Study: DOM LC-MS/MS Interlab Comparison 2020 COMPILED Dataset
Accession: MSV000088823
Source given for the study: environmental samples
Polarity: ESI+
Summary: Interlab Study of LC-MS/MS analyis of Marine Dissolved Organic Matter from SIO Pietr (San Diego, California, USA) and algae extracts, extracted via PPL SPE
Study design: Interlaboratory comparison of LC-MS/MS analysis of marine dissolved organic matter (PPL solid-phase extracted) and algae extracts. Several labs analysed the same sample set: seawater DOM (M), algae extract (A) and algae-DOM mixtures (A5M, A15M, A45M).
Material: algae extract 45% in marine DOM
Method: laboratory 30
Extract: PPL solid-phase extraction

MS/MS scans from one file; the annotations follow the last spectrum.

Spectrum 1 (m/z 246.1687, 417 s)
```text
179.1057 / 999 C11H15O2+ loss of CH9NO2
151.1109 / 385 C10H15O+ loss of C2H9NO3
169.1214 / 299 C10H17O2+ loss of C2H7NO2
211.1317 / 247 C12H19O3+ loss of H2O + NH3
215.1266 / 224 C11H19O4+ loss of CH5N
229.1421 / 210 C12H21O4+ loss of NH3
183.1370 / 181 C11H19O2+ loss of CH5NO2
197.1163 / 176 C11H17O3+ loss of CH7NO
109.1006 / 134 C8H13+
137.0954 / 106 C9H13O+
123.1160 / 98 C9H15+
111.0797 / 94 C7H11O+
133.1004 / 82 C10H13+
113.0591 / 68 C6H9O2+
155.1057 / 68 C9H15O2+ loss of C3H9NO2
165.0901 / 64 C10H13O2+ loss of C2H11NO2
155.0694 / 54
69.0695 / 53 C5H9+
107.0849 / 53 C8H11+
69.0331 / 46 C4H5O+
95.0850 / 44 C7H11+
214.1426 / 41 C11H20NO3+ loss of CH4O
```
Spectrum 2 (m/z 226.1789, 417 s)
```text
226.1784 / 999 C13H24NO2+ (precursor)
180.1737 / 616 C12H22N+ loss of CH2O2
95.0486 / 492 C6H7O+
96.0519 / 442
163.1472 / 322 C12H19+ loss of CH5NO2
194.1248 / 300
81.0695 / 286 C6H9+
83.0850 / 255 C6H11+
95.0850 / 244 C7H11+
107.0849 / 191 C8H11+
121.1005 / 179 C9H13+
97.1007 / 174 C7H13+
97.0643 / 141 C6H9O+
181.1575 / 136 C12H21O+ loss of CH3NO
148.1193 / 133
198.1842 / 131 C12H24NO+ loss of CO
93.0694 / 131 C7H9+
69.0696 / 129 C5H9+
134.1039 / 113
67.0540 / 109 C5H7+
152.1145 / 109
176.1142 / 107
```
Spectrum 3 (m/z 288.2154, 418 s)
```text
189.1628 / 999 C14H21+ loss of CH9NO4
111.0799 / 452 C7H11O+
207.1732 / 276 C14H23O+ loss of CH7NO3
104.0700 / 242
109.1006 / 223 C8H13+
235.1678 / 186 C15H23O2+ loss of 2 H2O + NH3
239.1264 / 178
125.0953 / 174 C8H13O+
253.1783 / 170 C15H25O3+ loss of H2O + NH3
95.0850 / 168 C7H11+
253.1419 / 126
107.0850 / 120 C8H11+
81.0694 / 117 C6H9+
256.1535 / 116
193.1216 / 115 C12H17O2+ loss of C3H13NO2
221.1159 / 110
149.1315 / 84 C11H17+
133.1004 / 80 C10H13+
121.1006 / 80 C9H13+
83.0849 / 78 C6H11+
137.0593 / 77 C8H9O2+
147.1159 / 77 C11H15+
```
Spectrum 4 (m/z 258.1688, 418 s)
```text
191.1057 / 999 C12H15O2+ loss of CH9NO2
209.1161 / 395 C12H17O3+ loss of CH7NO
163.1108 / 202 C11H15O+ loss of C2H9NO3
133.0641 / 162 C9H9O+
121.1005 / 127 C9H13+
157.0406 / 106
147.1160 / 65 C11H15+
145.1004 / 65 C11H13+
149.0956 / 58 C10H13O+
241.1413 / 41 C13H21O4+ loss of NH3
105.0693 / 35
107.0849 / 34
205.1208 / 33
223.1316 / 33
195.1371 / 32
181.1212 / 30
240.1662 / 30
```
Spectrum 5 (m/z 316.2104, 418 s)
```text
249.1471 / 999 C15H21O3+ loss of CH9NO2
213.2031 / 539
267.1574 / 332 C15H23O4+ loss of CH7NO
95.0486 / 284 C6H7O+
221.1523 / 237 C14H21O2+ loss of C2H9NO3
281.1730 / 234 C16H25O4+ loss of H2O + NH3
263.1626 / 188 C16H23O3+ loss of 2 H2O + NH3
212.1997 / 159 C13H26NO+
231.1366 / 145 C15H19O2+ loss of CH11NO3
189.1265 / 113 C13H17O+
207.1368 / 89 C13H19O2+
95.0849 / 73 C7H11+
99.0435 / 67 C5H7O2+
149.0953 / 62 C10H13O+
203.1423 / 61 C14H19O+
111.0435 / 61 C6H7O2+
125.0591 / 60 C7H9O2+
193.1214 / 59
107.0850 / 56 C8H11+
131.0848 / 46 C10H11+
147.1158 / 46 C11H15+
93.0693 / 44 C7H9+
```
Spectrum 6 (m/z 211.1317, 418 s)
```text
95.0486 / 999 C6H7O+
211.1316 / 365 C12H19O3+ (precursor)
193.1213 / 280 C12H17O2+ loss of H2O
133.1004 / 252 C10H13+ loss of C2H6O3
151.1109 / 209 C10H15O+ loss of C2H4O2
147.1160 / 170 C11H15+ loss of CH2O2 + H2O
91.0537 / 140 C7H7+
165.1264 / 134 C11H17O+ loss of CH2O2
97.0643 / 128 C6H9O+
135.0797 / 127 C9H11O+ loss of C3H8O2
105.0694 / 121 C8H9+
175.1108 / 118 C12H15O+ loss of 2 H2O
109.0643 / 116 C7H9O+
137.0953 / 112 C9H13O+ loss of C3H6O2
93.0694 / 105 C7H9+
81.0694 / 103 C6H9+
119.0848 / 103 C9H11+ loss of C3H8O3
101.0228 / 94 C4H5O3+
57.0335 / 88 C3H5O+
107.0850 / 80 C8H11+
71.0488 / 77 C4H7O+
69.0695 / 76 C5H9+
```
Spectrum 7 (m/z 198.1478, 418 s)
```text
198.1478 / 999 C11H20NO2+ (precursor)
135.1161 / 852 C10H15+ loss of CH5NO2
152.1425 / 708 C10H18N+ loss of CH2O2
69.0696 / 505 C5H9+
153.1266 / 428 C10H17O+ loss of CH3NO
107.0849 / 281 C8H11+ loss of C3H9NO2
97.0643 / 257 C6H9O+
93.0693 / 213 C7H9+
170.1529 / 209 C10H20NO+ loss of CO
81.0695 / 174 C6H9+
111.1162 / 161 C8H15+ loss of C3H5NO2
95.0849 / 142 C7H11+
100.0752 / 133 C5H10NO+ loss of C6H10O
180.1373 / 132 C11H18NO+ loss of H2O
83.0850 / 129 C6H11+
121.1005 / 127 C9H13+ loss of C2H7NO2
67.0540 / 122 C5H7+
79.0538 / 120 C6H7+
114.0906 / 115 C6H12NO+ loss of C5H8O
109.1006 / 114 C8H13+ loss of C3H7NO2
111.0798 / 105 C7H11O+ loss of C4H9NO
163.1108 / 97 C11H15O+ loss of H2O + NH3
```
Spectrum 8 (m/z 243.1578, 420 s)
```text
193.1213 / 999 C12H17O2+ loss of CH6O2
211.1315 / 977 C12H19O3+ loss of CH4O
95.0486 / 810 C6H7O+
165.1265 / 605 C11H17O+ loss of C2H6O3
133.1005 / 601 C10H13+
147.1159 / 490 C11H15+ loss of C2H8O4
101.0228 / 399 C4H5O3+
179.1058 / 381 C11H15O2+ loss of C2H8O2
137.0953 / 290 C9H13O+
151.1107 / 268 C10H15O+ loss of C3H8O3
107.0849 / 251 C8H11+
175.1110 / 246 C12H15O+ loss of CH8O3
119.0848 / 243 C9H11+
111.1163 / 235 C8H15+
161.0952 / 225 C11H13O+ loss of C2H10O3
183.1371 / 224 C11H19O2+ loss of C2H4O2
69.0696 / 222 C5H9+
57.0334 / 213 C3H5O+
99.0435 / 190 C5H7O2+
91.0536 / 150 C7H7+
81.0693 / 137 C6H9+
115.0384 / 135 C5H7O3+
```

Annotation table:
1 (246.1687): Composition C12H24NO4+; not identified further.
2 (226.1789): Composition C13H24NO2+; not identified further.
3 (288.2154): Composition C15H30NO4+; not identified further.
4 (258.1688): Composition C13H24NO4+; not identified further.
5 (316.2104): Ion C16H30NO5+, likely [M+NH4]+ of C16H26O5; structure open.
6 (211.1317): Composition C12H19O3+; not identified further.
7 (198.1478): Composition C11H20NO2+; not identified further.
8 (243.1578): Composition C13H23O4+; not identified further.
